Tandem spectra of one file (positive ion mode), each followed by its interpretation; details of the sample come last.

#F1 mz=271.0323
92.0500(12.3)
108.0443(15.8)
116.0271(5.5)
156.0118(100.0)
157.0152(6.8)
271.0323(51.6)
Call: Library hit: sulfamethizole; C9H10N4O2S2; [M+H]+; Cc1nnc(NS(=O)(=O)c2ccc(N)cc2)s1. Elutes at 150 s.
Annotated peaks: m/z 92.0500 C6H6N+ from *c1ccc(N)cc1; m/z 108.0443 C6H6NO+; m/z 116.0271 C3H6N3S+; m/z 156.0118 C6H6NO2S+ from *S(=O)(=O)c1ccc(N)cc1; m/z 271.0323 precursor

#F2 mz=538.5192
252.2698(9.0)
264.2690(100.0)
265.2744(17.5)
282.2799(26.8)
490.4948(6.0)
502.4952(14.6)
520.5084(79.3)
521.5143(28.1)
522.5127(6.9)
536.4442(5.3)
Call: Cer 18:1;O2/16:0, C34H67NO3, [M+H]+; ceramide by its class-specific fragments. Elutes at 594 s.
Annotated peaks: m/z 264.2690 C18H34N+; m/z 282.2799 C18H36NO+; m/z 490.4948 C33H64NO+; m/z 502.4952 C34H64NO+; m/z 520.5084 C34H66NO2+

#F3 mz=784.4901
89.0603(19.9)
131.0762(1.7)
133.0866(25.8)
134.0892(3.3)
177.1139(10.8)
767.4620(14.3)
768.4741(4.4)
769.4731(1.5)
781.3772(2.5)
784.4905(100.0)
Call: Composition C34H74NO18+; not identified further. Likely class: Organooxygen compounds. (p = 0.93). Elutes at 192 s.
Annotated peaks: m/z 89.0603 C4H9O2+; m/z 177.1139 C11H15NO+•; m/z 767.4620 C34H71O18+; m/z 784.4905 precursor

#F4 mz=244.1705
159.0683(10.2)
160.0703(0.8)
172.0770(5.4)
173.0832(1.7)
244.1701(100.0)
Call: [M+H]+ of C16H21NO: HHQ, CCCCCCCc1cc(=O)c2ccccc2[nH]1. (p = 1.00). Elutes at 274 s.
Annotated peaks: m/z 159.0683 C10H9NO+•; m/z 244.1701 precursor
Structure candidates for C16H21NO [M+H]+, most likely first: HHQ, CCCCCCCc1cc(=O)c2ccccc2[nH]1 1.00; other 0.00

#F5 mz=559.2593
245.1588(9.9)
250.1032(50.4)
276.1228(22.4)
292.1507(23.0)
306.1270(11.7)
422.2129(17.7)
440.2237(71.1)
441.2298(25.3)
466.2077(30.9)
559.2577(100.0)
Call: C33H36FN2O5+; most likely C33H35FN2O5 as [M+H]+. No structure assigned. (p = 1.00). Elutes at 315 s.
Annotated peaks: m/z 250.1032 C17H13FN+; m/z 292.1507 C20H19FN+; m/z 559.2577 precursor
Structure candidates for C33H35FN2O5 [M+H]+, most likely first: CC(C)c1c(C(=O)Nc2ccccc2)c(-c2ccccc2)c(-c2ccccc2F)n1CCC(O)CC(O)CC(=O)O 0.16; CC(C)c1c(C(=O)Nc2ccccc2)c(-c2ccc(F)cc2)c(-c2ccccc2)n1CCC(O)CC(O)CC(=O)O 0.06; CC(C)n1c(CCC(O)CC(O)CC(=O)O)c(-c2ccc(F)cc2)c(-c2ccccc2)c1C(=O)Nc1ccccc1 0.05; CC(C)c1c(C(=O)Nc2ccccc2)c(-c2ccccc2)c(-c2cccc(F)c2)n1CCC(O)CC(O)CC(=O)O 0.03; other 0.70

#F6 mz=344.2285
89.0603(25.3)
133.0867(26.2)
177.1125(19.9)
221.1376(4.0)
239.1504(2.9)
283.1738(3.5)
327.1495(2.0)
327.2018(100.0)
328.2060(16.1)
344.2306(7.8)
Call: [M+NH4]+ of C14H30O8: heptaethylene glycol, OCCOCCOCCOCCOCCOCCOCCO. (p = 0.97). Elutes at 139 s.
Annotated peaks: m/z 89.0603 C4H9O2+ from *CCOCCO; m/z 177.1125 C8H17O4+ from *CCOCCOCCOCCO; m/z 327.2018 C14H31O8+; m/z 344.2306 precursor
Structure candidates for C14H30O8 [M+NH4]+, most likely first: heptaethylene glycol, OCCOCCOCCOCCOCCOCCOCCO 0.97; other 0.03

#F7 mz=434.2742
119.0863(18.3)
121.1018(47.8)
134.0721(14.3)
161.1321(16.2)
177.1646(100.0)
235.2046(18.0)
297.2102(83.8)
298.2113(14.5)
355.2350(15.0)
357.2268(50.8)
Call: C21H40NO8+; most likely C21H36O8 as [M+NH4]+. No structure assigned. (p = 0.92). Elutes at 345 s.
Annotated peaks: m/z 121.1018 C9H13+; m/z 134.0721 C9H10O+•; m/z 161.1321 C12H17+; m/z 177.1646 C13H21+; m/z 235.2046 C16H27O+; m/z 355.2350 C19H33NO5+•; m/z 357.2268 C19H33O6+
Structure candidates for C21H36O8 [M+NH4]+, most likely first: [7-acetyloxy-4,4-bis(3-acetyloxypropyl)heptyl] acetate, CC(=O)OCCCC(CCCOC(C)=O)(CCCOC(C)=O)CCCOC(C)=O 0.07; [(2S,3S,4R)-2,3,4-triacetyloxytridecyl] acetate, CCCCCCCCCC(OC(C)=O)C(OC(C)=O)C(COC(C)=O)OC(C)=O 0.05; other 0.88

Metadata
Sample origin: Homo sapiens
Instrument: maXis impact HD
Study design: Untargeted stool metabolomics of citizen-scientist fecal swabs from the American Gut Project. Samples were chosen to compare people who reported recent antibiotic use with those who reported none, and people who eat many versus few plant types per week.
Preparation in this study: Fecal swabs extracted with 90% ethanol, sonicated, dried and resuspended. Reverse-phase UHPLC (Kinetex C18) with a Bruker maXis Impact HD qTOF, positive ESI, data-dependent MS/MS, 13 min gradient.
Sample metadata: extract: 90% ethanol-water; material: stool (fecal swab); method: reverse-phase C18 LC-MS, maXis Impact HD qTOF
Project: American Gut Phase 1 - Metabolomics
